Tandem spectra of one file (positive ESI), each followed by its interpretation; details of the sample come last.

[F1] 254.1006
• 172.0969 → 100 [C8H14NO3+ loss of C2H3NaO2]
• 173.0990 → 9
• 186.1110 → 10
• 194.0812 → 9 [C10H12NO3+ loss of H5NaO2]
• 254.0975 → 50 [C10H17NNaO5+ (precursor)]
Annotation: C10H17NNaO5+; most likely C10H17NO5 as [M+Na]+. No structure assigned. Likely class: Carboxylic acids and derivatives. (p = 0.91). Observed at 582 s.
Candidates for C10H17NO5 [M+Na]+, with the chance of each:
2-[acetyl(2-acetyloxyethyl)amino]ethyl acetate, CC(=O)OCCN(CCOC(C)=O)C(C)=O (0.42)
(2-acetamido-3-acetyloxybutyl) acetate, CC(=O)NC(COC(C)=O)C(C)OC(C)=O (0.04)
CC(=O)OCC(COC(C)=O)N(C)C(C)=O (in silico) (0.03)
other (0.51)

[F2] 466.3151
• 105.0712 → 9
• 133.0995 → 11
• 145.1033 → 9
• 158.0792 → 9
• 159.1185 → 12
• 161.1358 → 10
• 199.1479 → 17 [C15H19+]
• 213.1659 → 12
• 227.1461 → 11
• 227.1799 → 14 [C17H23+]
• 319.2407 → 19 [C24H31+]
• 337.2522 → 29 [C24H33O+]
• 338.2544 → 14
• 412.2833 → 100 [C26H38NO3+ loss of 3 H2O]
• 413.2868 → 24
• 430.2953 → 35 [C26H40NO4+ loss of 2 H2O]
• 431.2958 → 20
• 466.3136 → 12 [C26H44NO6+ (precursor)]
Annotation: Level 3: C26H43NO6 | [M+H]+ | glycocholic acid or isomer | CC(CCC(O)=NCC(=O)O)C1CCC2C3C(O)CC4CC(O)CCC4(C)C3CC(O)C12C. (Steroids and steroid derivatives). Observed at 180 s.

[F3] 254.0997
• 112.0762 → 7 [C6H10NO+]
• 172.0971 → 100 [C8H14NO3+ loss of C2H3NaO2]
• 173.1007 → 10
• 186.1083 → 6
• 194.0750 → 12
• 195.0821 → 4
• 254.0985 → 23 [C10H17NNaO5+ (precursor)]
Annotation: C10H17NNaO5+; most likely C10H17NO5 as [M+Na]+. No structure assigned. Likely class: Carboxylic acids and derivatives. (p = 0.91). Observed at 613 s.
Candidates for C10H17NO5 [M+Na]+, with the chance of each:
2-[acetyl(2-acetyloxyethyl)amino]ethyl acetate, CC(=O)OCCN(CCOC(C)=O)C(C)=O (0.42)
(2-acetamido-3-acetyloxybutyl) acetate, CC(=O)NC(COC(C)=O)C(C)OC(C)=O (0.04)
CC(=O)OCC(COC(C)=O)N(C)C(C)=O (in silico) (0.03)
other (0.51)

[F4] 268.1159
• 101.0599 → 28 [C5H9O2+]
• 172.0964 → 59 [C8H14NO3+ loss of C3H5NaO2]
• 186.1134 → 100 [C9H16NO3+ loss of C2H3NaO2]
• 187.1191 → 12
• 194.0817 → 16 [C10H12NO3+ loss of CH7NaO2]
• 197.0757 → 5
• 208.0939 → 8 [C9H15NNaO3+ loss of C2H4O2]
• 209.0917 → 8
• 268.1172 → 36 [C11H19NNaO5+ (precursor)]
Annotation: C11H19NNaO5+; most likely C11H19NO5 as [M+Na]+. No structure assigned. Likely class: Carboxylic acids and derivatives. (p = 0.96). Observed at 743 s.
Candidates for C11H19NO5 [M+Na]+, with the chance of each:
CCC(=O)OCCN(CCOC(C)=O)C(C)=O (in silico) (0.11)
2-[formyl(2-propanoyloxyethyl)amino]ethyl propanoate, CCC(=O)OCCN(C=O)CCOC(=O)CC (0.09)
other (0.80)

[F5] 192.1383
• 92.0617 → 5
• 119.0493 → 81 [C8H7O+ loss of C4H11N]
• 120.0528 → 12
• 192.1390 → 100 [C12H18NO+ (precursor)]
Annotation: Ion formula C12H18NO+; adduct and structure open. Likely class: Benzene and substituted derivatives. (p = 1.00). Observed at 191 s.

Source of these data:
Organism or sample type: Cyanobacteria
Instrument: maXis
Title: Cyanobacteria Plate 32 33 34
Tags: cyanobacterial extracts
Repository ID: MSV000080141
